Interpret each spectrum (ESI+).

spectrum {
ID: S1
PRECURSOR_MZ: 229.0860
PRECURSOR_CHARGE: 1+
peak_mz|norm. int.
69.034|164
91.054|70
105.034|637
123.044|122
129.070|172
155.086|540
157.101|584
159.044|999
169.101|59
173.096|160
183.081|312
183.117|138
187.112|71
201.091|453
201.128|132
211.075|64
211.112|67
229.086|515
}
The ion is C14H13O3+. RT = 17.3 min.
Fragment ions: 69.034 = C4H5O+; 91.054 = C7H7+; 105.034 = C7H5O+; 123.044 = C7H7O2+; 129.070 = C10H9+; 155.086 = C12H11+ (C2H2O3 lost); 157.101 = C12H13+ (C2O3 lost); 159.044 = C10H7O2+ (C4H6O lost); 173.096 = C12H13O+ (C2O2 lost); 183.081 = C13H11O+ (CH2O2 lost); 201.091 = C13H13O2+ (CO lost); 211.075 = C14H11O2+ (H2O lost); 229.086 = C14H13O3+ precursor

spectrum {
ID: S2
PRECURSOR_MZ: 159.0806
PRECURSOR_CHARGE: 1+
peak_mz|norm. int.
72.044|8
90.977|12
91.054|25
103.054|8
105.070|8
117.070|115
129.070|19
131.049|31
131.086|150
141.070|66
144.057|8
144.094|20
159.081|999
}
The ion is C11H11O+. RT = 17.3 min.
Fragment ions: 91.054 = C7H7+ (C4H4O lost); 103.054 = C8H7+ (C3H4O lost); 105.070 = C8H9+ (C3H2O lost); 117.070 = C9H9+ (C2H2O lost); 129.070 = C10H9+ (CH2O lost); 131.049 = C9H7O+ (C2H4 lost); 131.086 = C10H11+ (CO lost); 141.070 = C11H9+ (H2O lost); 159.081 = C11H11O+ precursor

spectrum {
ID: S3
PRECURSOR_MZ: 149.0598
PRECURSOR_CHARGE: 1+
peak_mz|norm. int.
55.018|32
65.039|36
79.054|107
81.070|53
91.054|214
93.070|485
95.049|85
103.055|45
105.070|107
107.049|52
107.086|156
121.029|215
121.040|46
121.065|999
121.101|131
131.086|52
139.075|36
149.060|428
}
The ion is C9H9O2+. RT = 17.4 min.
Fragment ions: 79.054 = C6H7+ (C3H2O2 lost); 91.054 = C7H7+ (C2H2O2 lost); 93.070 = C7H9+ (C2O2 lost); 95.049 = C6H7O+ (C3H2O lost); 103.055 = C8H7+ (CH2O2 lost); 105.070 = C8H9+ (CO2 lost); 107.049 = C7H7O+ (C2H2O lost); 121.029 = C7H5O2+ (C2H4 lost); 121.065 = C8H9O+ (CO lost); 149.060 = C9H9O2+ precursor

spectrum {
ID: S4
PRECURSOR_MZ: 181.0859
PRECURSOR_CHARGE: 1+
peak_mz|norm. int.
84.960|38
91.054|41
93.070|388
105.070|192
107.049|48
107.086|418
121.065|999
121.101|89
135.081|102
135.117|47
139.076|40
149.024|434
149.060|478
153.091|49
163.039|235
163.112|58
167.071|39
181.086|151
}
The ion is C10H13O3+. RT = 17.5 min.
Fragment ions: 91.054 = C7H7+ (C3H6O3 lost); 93.070 = C7H9+ (C3H4O3 lost); 105.070 = C8H9+ (C2H4O3 lost); 107.049 = C7H7O+ (C3H6O2 lost); 107.086 = C8H11+ (C2H2O3 lost); 121.065 = C8H9O+ (C2H4O2 lost); 135.081 = C9H11O+ (CH2O2 lost); 149.060 = C9H9O2+ (CH4O lost); 153.091 = C9H13O2+ (CO lost); 181.086 = C10H13O3+ precursor

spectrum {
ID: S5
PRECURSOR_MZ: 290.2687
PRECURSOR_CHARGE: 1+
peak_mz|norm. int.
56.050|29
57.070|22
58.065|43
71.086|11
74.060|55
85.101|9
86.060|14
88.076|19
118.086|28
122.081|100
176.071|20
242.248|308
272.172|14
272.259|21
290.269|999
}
C16H36NO3+; most likely C16H35NO3 as [M+H]+. No structure assigned. RT = 17.5 min.
Candidates for C16H35NO3 [M+H]+, with the chance of each: N,N-bis(2-hydroxyethyl)dodecan-1-amine oxide, CCCCCCCCCCCC[N+]([O-])(CCO)CCO 0.49; not listed 0.51
Fragment ions: 56.050 = C3H6N+; 57.070 = C4H9+; 58.065 = C3H8N+; 74.060 = C3H8NO+; 86.060 = C4H8NO+; 88.076 = C4H10NO+; 118.086 = C5H12NO2+; 122.081 = C4H12NO3+; 242.248 = C15H32NO+ (CH4O2 lost); 272.259 = C16H34NO2+ (H2O lost); 290.269 = C16H36NO3+ precursor

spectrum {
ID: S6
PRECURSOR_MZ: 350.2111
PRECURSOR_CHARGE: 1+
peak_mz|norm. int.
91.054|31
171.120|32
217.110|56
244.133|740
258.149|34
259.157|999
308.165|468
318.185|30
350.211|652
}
C23H28NO2+; most likely C23H27NO2 as [M+H]+. No structure assigned. RT = 17.6 min.
Fragment ions: 244.133 = C15H18NO2+; 259.157 = C16H21NO2+•; 308.165 = C20H22NO2+ (C3H6 lost); 350.211 = C23H28NO2+ precursor

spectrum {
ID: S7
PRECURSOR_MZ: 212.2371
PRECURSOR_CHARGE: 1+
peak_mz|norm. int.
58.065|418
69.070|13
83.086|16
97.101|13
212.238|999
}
The ion is C14H30N+. RT = 17.6 min.
Fragment ions: 58.065 = C3H8N+; 212.238 = C14H30N+ precursor

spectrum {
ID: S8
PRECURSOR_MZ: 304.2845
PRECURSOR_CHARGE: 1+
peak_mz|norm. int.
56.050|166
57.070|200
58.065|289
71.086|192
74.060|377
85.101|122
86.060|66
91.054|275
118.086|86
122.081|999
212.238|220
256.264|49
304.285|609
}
The ion is C17H38NO3+. RT = 17.8 min.
Fragment ions: 56.050 = C3H6N+; 57.070 = C4H9+; 58.065 = C3H8N+; 71.086 = C5H11+; 74.060 = C3H8NO+; 85.101 = C6H13+; 86.060 = C4H8NO+; 91.054 = C7H7+; 118.086 = C5H12NO2+; 122.081 = C4H12NO3+; 212.238 = C14H30N+ (C3H8O3 lost); 256.264 = C16H34NO+ (CH4O2 lost); 304.285 = C17H38NO3+ precursor

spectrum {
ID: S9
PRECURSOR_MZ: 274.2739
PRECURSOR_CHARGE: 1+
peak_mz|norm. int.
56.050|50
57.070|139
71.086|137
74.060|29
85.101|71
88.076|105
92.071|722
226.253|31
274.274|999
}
C16H36NO2+; most likely C16H35NO2 as [M+H]+. No structure assigned. RT = 17.8 min.
Fragment ions: 56.050 = C3H6N+; 57.070 = C4H9+; 71.086 = C5H11+; 85.101 = C6H13+; 88.076 = C4H10NO+; 92.071 = C3H10NO2+; 226.253 = C15H32N+ (CH4O2 lost); 274.274 = C16H36NO2+ precursor

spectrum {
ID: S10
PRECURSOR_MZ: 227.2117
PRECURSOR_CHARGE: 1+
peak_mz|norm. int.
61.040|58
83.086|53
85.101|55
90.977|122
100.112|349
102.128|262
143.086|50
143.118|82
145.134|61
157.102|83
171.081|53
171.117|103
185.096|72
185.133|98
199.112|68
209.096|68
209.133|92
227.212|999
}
C13H27N2O+; most likely C13H26N2O as [M+H]+. No structure assigned. RT = 17.8 min.
Candidates for C13H26N2O [M+H]+, with the chance of each: 1-cyclohexyl-3-(3-methylpentan-2-yl)urea, CCC(C)C(C)NC(=O)NC1CCCCC1 0.08; 1-cyclohexyl-3-(3,3-dimethylbutan-2-yl)urea, CC(NC(=O)NC1CCCCC1)C(C)(C)C 0.06; not listed 0.86
Fragment ions: 83.086 = C6H11+; 85.101 = C6H13+; 100.112 = C6H14N+; 102.128 = C6H16N+; 143.118 = C7H15N2O+ (C6H12 lost); 145.134 = C7H17N2O+ (C6H10 lost); 227.212 = C13H27N2O+ precursor

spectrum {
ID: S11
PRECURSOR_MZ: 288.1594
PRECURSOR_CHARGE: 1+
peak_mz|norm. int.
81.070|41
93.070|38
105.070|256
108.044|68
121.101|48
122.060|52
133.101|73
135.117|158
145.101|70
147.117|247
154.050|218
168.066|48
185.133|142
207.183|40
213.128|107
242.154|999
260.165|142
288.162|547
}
C17H22NO3+; most likely C17H21NO3 as [M+H]+. No structure assigned. RT = 17.9 min.
Fragment ions: 81.070 = C6H9+; 105.070 = C8H9+; 108.044 = C6H6NO+; 121.101 = C9H13+; 122.060 = C7H8NO+; 133.101 = C10H13+; 135.117 = C10H15+; 145.101 = C11H13+; 147.117 = C11H15+; 154.050 = C7H8NO3+; 168.066 = C8H10NO3+; 185.133 = C14H17+; 213.128 = C15H17O+ (C2H5NO2 lost); 242.154 = C16H20NO+ (CH2O2 lost); 260.165 = C16H22NO2+ (CO lost); 288.162 = C17H22NO3+ precursor

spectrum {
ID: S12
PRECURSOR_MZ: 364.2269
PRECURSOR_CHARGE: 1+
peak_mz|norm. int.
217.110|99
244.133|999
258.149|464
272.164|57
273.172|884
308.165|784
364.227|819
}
C24H30NO2+; most likely C24H29NO2 as [M+H]+. No structure assigned. RT = 18.2 min.
Fragment ions: 244.133 = C15H18NO2+; 258.149 = C16H20NO2+; 272.164 = C17H22NO2+ (C7H8 lost); 273.172 = C17H23NO2+•; 308.165 = C20H22NO2+ (C4H8 lost); 364.227 = C24H30NO2+ precursor

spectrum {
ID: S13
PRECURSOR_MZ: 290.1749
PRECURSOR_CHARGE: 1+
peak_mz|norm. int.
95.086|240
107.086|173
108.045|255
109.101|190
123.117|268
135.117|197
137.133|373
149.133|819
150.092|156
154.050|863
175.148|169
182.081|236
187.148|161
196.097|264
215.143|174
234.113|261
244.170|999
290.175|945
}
The ion is C17H24NO3+. RT = 18.3 min.
Fragment ions: 95.086 = C7H11+; 107.086 = C8H11+; 108.045 = C6H6NO+; 109.101 = C8H13+; 123.117 = C9H15+; 135.117 = C10H15+; 137.133 = C10H17+; 149.133 = C11H17+; 150.092 = C9H12NO+; 154.050 = C7H8NO3+; 175.148 = C13H19+; 182.081 = C9H12NO3+; 187.148 = C14H19+; 196.097 = C10H14NO3+ (C7H10 lost); 215.143 = C15H19O+ (C2H5NO2 lost); 234.113 = C13H16NO3+ (C4H8 lost); 244.170 = C16H22NO+ (CH2O2 lost); 290.175 = C17H24NO3+ precursor

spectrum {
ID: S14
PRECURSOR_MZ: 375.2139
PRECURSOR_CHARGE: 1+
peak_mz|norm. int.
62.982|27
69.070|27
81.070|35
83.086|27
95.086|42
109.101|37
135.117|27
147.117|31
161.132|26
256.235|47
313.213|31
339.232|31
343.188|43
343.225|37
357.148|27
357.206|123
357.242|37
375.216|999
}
C20H32NaO5+; most likely C20H32O5 as [M+Na]+. No structure assigned. RT = 18.4 min.
Fragment ions: 69.070 = C5H9+; 81.070 = C6H9+; 83.086 = C6H11+; 95.086 = C7H11+; 109.101 = C8H13+; 135.117 = C10H15+; 147.117 = C11H15+; 161.132 = C12H17+; 313.213 = C19H30NaO2+ (CH2O3 lost); 343.188 = C19H28NaO4+ (CH4O lost); 357.206 = C20H30NaO4+ (H2O lost); 375.216 = C20H32NaO5+ precursor

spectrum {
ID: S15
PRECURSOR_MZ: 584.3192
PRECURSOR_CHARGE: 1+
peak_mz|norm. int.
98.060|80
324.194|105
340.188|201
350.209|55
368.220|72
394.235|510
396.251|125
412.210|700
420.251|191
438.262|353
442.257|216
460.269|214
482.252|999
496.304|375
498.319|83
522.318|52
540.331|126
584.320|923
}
C31H47NNaO8+; most likely C31H47NO8 as [M+Na]+. No structure assigned. RT = 18.6 min.
Fragment ions: 98.060 = C5H8NO+; 324.194 = C19H27NNaO2+; 340.188 = C19H27NNaO3+; 350.209 = C21H29NNaO2+; 368.220 = C21H31NNaO3+; 394.235 = C23H33NNaO3+; 396.251 = C23H35NNaO3+; 412.210 = C22H31NNaO5+; 420.251 = C25H35NNaO3+; 438.262 = C25H37NNaO4+; 442.257 = C24H37NNaO5+; 482.252 = C26H37NNaO6+; 498.319 = C28H45NNaO5+ (C3H2O3 lost); 522.318 = C30H45NNaO5+ (CH2O3 lost); 540.331 = C30H47NNaO6+ (CO2 lost); 584.320 = C31H47NNaO8+ precursor

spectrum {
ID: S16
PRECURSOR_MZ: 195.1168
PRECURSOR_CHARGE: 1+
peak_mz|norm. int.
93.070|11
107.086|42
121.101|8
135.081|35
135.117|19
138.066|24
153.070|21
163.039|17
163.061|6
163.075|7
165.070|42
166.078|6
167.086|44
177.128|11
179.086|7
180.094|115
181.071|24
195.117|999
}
The ion is C15H15+. RT = 18.7 min.
Fragment ions: 93.070 = C7H9+; 107.086 = C8H11+ (C7H4 lost); 153.070 = C12H9+ (C3H6 lost); 165.070 = C13H9+ (C2H6 lost); 167.086 = C13H11+ (C2H4 lost); 179.086 = C14H11+ (CH4 lost); 180.094 = C14H12+•; 195.117 = C15H15+ precursor

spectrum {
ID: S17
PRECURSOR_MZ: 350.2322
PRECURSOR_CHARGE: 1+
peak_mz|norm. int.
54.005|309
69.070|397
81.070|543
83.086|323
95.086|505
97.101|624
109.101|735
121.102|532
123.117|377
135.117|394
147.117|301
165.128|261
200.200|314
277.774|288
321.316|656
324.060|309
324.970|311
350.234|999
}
The ion is C20H32NO4+. RT = 18.7 min.
Fragment ions: 69.070 = C5H9+; 81.070 = C6H9+; 83.086 = C6H11+; 95.086 = C7H11+; 97.101 = C7H13+; 109.101 = C8H13+; 121.102 = C9H13+; 123.117 = C9H15+; 135.117 = C10H15+; 147.117 = C11H15+; 165.128 = C11H17O+; 350.234 = C20H32NO4+ precursor

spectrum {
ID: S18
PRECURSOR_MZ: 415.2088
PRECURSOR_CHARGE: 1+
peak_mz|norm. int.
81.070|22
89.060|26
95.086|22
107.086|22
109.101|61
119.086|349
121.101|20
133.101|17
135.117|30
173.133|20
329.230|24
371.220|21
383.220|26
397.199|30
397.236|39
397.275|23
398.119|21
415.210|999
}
C22H32NaO6+; most likely C22H32O6 as [M+Na]+. No structure assigned. RT = 18.7 min.
Candidates for C22H32O6 [M+Na]+, with the chance of each: Epoxyphomalin C, C=C1C(O)C(O)C2(CC3C(C)=CCC4C(C)(C(=O)O)CCCC34C)OC2C1O 0.22; 11-Hydroperoxy-H4-neuroprostane, CCC=CCC=CCC=CCC(C=CC1C2CC(OO2)C1CCC(=O)O)OO 0.12; 10-hydroperoxy-h4-neuroprostane, CCC=CCC1C2CC(OO2)C1C=CC(CC=CCC=CCCC(=O)O)OO 0.12; CCC=CCC=CCC=CC=CC1CC(C(CC=CCCC(=O)O)OO)OO1 0.09; CCC=CCC=CCC(C=CC1C2CC(OO2)C1CC=CCCC(=O)O)OO 0.04; not listed 0.41
Fragment ions: 81.070 = C6H9+; 95.086 = C7H11+; 107.086 = C8H11+; 109.101 = C8H13+; 119.086 = C9H11+; 121.101 = C9H13+; 133.101 = C10H13+; 135.117 = C10H15+; 173.133 = C13H17+; 371.220 = C21H32NaO4+ (CO2 lost); 397.199 = C22H30NaO5+ (H2O lost); 415.210 = C22H32NaO6+ precursor

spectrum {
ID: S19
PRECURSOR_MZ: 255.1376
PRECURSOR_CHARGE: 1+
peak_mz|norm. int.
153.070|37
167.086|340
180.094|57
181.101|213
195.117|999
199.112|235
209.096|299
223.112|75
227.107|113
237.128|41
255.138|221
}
The ion is C17H19O2+. RT = 18.7 min.
Fragment ions: 167.086 = C13H11+ (C4H8O2 lost); 181.101 = C14H13+ (C3H6O2 lost); 195.117 = C15H15+ (C2H4O2 lost); 199.112 = C14H15O+ (C3H4O lost); 209.096 = C15H13O+ (C2H6O lost); 223.112 = C16H15O+ (CH4O lost); 227.107 = C15H15O2+ (C2H4 lost); 237.128 = C17H17O+ (H2O lost); 255.138 = C17H19O2+ precursor

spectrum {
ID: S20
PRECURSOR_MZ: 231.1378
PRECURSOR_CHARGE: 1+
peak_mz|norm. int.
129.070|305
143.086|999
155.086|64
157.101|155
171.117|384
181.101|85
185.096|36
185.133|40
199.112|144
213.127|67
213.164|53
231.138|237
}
The ion is C15H19O2+. RT = 18.7 min.
Fragment ions: 129.070 = C10H9+; 143.086 = C11H11+ (C4H8O2 lost); 155.086 = C12H11+ (C3H8O2 lost); 157.101 = C12H13+ (C3H6O2 lost); 171.117 = C13H15+ (C2H4O2 lost); 181.101 = C14H13+ (CH6O2 lost); 185.133 = C14H17+ (CH2O2 lost); 199.112 = C14H15O+ (CH4O lost); 213.127 = C15H17O+ (H2O lost); 231.138 = C15H19O2+ precursor

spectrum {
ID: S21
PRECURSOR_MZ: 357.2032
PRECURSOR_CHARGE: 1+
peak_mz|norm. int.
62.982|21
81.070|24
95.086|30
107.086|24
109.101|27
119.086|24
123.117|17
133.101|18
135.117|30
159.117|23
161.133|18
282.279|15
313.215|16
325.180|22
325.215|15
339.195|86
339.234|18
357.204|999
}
C20H30NaO4+; most likely C20H30O4 as [M+Na]+. No structure assigned. RT = 18.9 min.
Fragment ions: 81.070 = C6H9+; 95.086 = C7H11+; 107.086 = C8H11+; 109.101 = C8H13+; 119.086 = C9H11+; 123.117 = C9H15+; 133.101 = C10H13+; 135.117 = C10H15+; 159.117 = C12H15+; 161.133 = C12H17+; 313.215 = C19H30NaO2+ (CO2 lost); 339.195 = C20H28NaO3+ (H2O lost); 357.204 = C20H30NaO4+ precursor

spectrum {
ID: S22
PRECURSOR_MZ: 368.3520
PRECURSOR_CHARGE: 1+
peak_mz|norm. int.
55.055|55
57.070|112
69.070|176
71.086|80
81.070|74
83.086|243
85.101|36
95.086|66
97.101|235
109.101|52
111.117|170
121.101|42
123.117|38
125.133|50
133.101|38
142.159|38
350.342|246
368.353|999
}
The ion is C23H46NO2+. RT = 19.0 min.
Fragment ions: 55.055 = C4H7+; 57.070 = C4H9+; 69.070 = C5H9+; 71.086 = C5H11+; 81.070 = C6H9+; 83.086 = C6H11+; 85.101 = C6H13+; 95.086 = C7H11+; 97.101 = C7H13+; 109.101 = C8H13+; 111.117 = C8H15+; 121.101 = C9H13+; 123.117 = C9H15+; 125.133 = C9H17+; 133.101 = C10H13+; 142.159 = C9H20N+; 350.342 = C23H44NO+ (H2O lost); 368.353 = C23H46NO2+ precursor

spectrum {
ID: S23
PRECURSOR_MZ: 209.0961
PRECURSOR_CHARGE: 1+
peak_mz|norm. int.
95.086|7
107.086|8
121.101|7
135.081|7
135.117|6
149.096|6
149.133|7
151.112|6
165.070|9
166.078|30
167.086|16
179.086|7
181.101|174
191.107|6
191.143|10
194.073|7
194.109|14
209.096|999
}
The ion is C15H13O+. RT = 19.2 min.
Fragment ions: 165.070 = C13H9+ (C2H4O lost); 166.078 = C13H10+•; 167.086 = C13H11+ (C2H2O lost); 181.101 = C14H13+ (CO lost); 209.096 = C15H13O+ precursor

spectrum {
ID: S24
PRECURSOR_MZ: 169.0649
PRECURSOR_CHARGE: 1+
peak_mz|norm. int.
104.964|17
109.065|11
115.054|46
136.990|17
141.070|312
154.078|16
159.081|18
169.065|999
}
The ion is C12H9O+. RT = 19.2 min.
Fragment ions: 115.054 = C9H7+ (C3H2O lost); 141.070 = C11H9+ (CO lost); 169.065 = C12H9O+ precursor

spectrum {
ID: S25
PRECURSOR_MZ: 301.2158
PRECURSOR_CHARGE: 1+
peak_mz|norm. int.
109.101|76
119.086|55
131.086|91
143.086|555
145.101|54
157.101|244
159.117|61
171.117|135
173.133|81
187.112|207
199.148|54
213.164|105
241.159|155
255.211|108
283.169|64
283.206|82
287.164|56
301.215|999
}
The ion is C20H29O2+. RT = 19.4 min.
Fragment ions: 109.101 = C8H13+; 119.086 = C9H11+; 131.086 = C10H11+; 143.086 = C11H11+; 145.101 = C11H13+; 157.101 = C12H13+; 159.117 = C12H15+; 171.117 = C13H15+; 173.133 = C13H17+; 187.112 = C13H15O+; 199.148 = C15H19+; 213.164 = C16H21+ (C4H8O2 lost); 241.159 = C17H21O+ (C3H8O lost); 255.211 = C19H27+ (CH2O2 lost); 283.206 = C20H27O+ (H2O lost); 301.215 = C20H29O2+ precursor

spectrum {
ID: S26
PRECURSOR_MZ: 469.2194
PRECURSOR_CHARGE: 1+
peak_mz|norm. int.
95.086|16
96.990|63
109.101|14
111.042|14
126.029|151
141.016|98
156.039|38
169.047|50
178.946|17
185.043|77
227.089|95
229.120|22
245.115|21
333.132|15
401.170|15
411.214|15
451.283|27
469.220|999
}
C25H34NaO7+; most likely C25H34O7 as [M+Na]+. No structure assigned. RT = 19.9 min.
Fragment ions: 95.086 = C7H11+; 96.990 = C2H2NaO3+; 109.101 = C8H13+; 111.042 = C4H8NaO2+; 141.016 = C4H6NaO4+; 169.047 = C6H10NaO4+; 185.043 = C6H10NaO5+; 227.089 = C9H16NaO5+; 229.120 = C13H18NaO2+; 245.115 = C13H18NaO3+; 333.132 = C16H22NaO6+; 411.214 = C23H32NaO5+ (C2H2O2 lost); 469.220 = C25H34NaO7+ precursor

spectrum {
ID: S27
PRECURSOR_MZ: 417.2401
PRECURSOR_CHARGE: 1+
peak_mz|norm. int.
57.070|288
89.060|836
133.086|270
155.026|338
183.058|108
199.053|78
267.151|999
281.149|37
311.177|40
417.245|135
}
The ion is C22H38ClO5+. Another ion of the same compound would help confirm this. RT = 20.0 min.
Fragment ions: 57.070 = C4H9+; 155.026 = C8H8ClO+; 183.058 = C10H12ClO+; 199.053 = C10H12ClO2+; 267.151 = C16H24ClO+; 417.245 = C22H38ClO5+ precursor

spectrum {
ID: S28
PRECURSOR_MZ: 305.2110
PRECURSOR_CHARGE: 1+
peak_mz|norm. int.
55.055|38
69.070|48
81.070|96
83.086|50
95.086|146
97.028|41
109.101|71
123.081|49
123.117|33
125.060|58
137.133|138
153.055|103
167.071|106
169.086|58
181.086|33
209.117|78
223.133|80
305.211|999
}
The ion is C19H29O3+. RT = 20.1 min.
Fragment ions: 55.055 = C4H7+; 69.070 = C5H9+; 81.070 = C6H9+; 83.086 = C6H11+; 95.086 = C7H11+; 97.028 = C5H5O2+; 109.101 = C8H13+; 123.081 = C8H11O+; 123.117 = C9H15+; 125.060 = C7H9O2+; 137.133 = C10H17+; 153.055 = C8H9O3+; 167.071 = C9H11O3+; 169.086 = C9H13O3+; 181.086 = C10H13O3+; 209.117 = C12H17O3+ (C7H12 lost); 223.133 = C13H19O3+ (C6H10 lost); 305.211 = C19H29O3+ precursor

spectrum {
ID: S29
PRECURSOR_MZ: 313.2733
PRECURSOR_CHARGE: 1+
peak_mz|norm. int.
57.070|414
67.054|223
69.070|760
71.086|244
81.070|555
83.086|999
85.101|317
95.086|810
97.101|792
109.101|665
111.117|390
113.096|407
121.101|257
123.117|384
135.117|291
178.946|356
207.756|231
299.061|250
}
The ion is C19H37O3+. RT = 20.2 min.
Candidates for C19H36O3 [M+H]+, with the chance of each: CCCCCCCCC1OC1CCCCCCCC(=O)OC 0.11; not listed 0.89
Fragment ions: 57.070 = C4H9+; 67.054 = C5H7+; 69.070 = C5H9+; 71.086 = C5H11+; 81.070 = C6H9+; 83.086 = C6H11+; 85.101 = C6H13+; 95.086 = C7H11+; 97.101 = C7H13+; 109.101 = C8H13+; 111.117 = C8H15+; 113.096 = C7H13O+; 121.101 = C9H13+; 123.117 = C9H15+; 135.117 = C10H15+

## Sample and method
MS platform: Q Exactive HF
Sample metadata: setting: river, Luxembourg monitoring; material: river surface water; method: LC-HRMS Q Exactive HF, positive mode; extract: solid-phase extraction (HLB disk), acetonitrile/water 10:90
Data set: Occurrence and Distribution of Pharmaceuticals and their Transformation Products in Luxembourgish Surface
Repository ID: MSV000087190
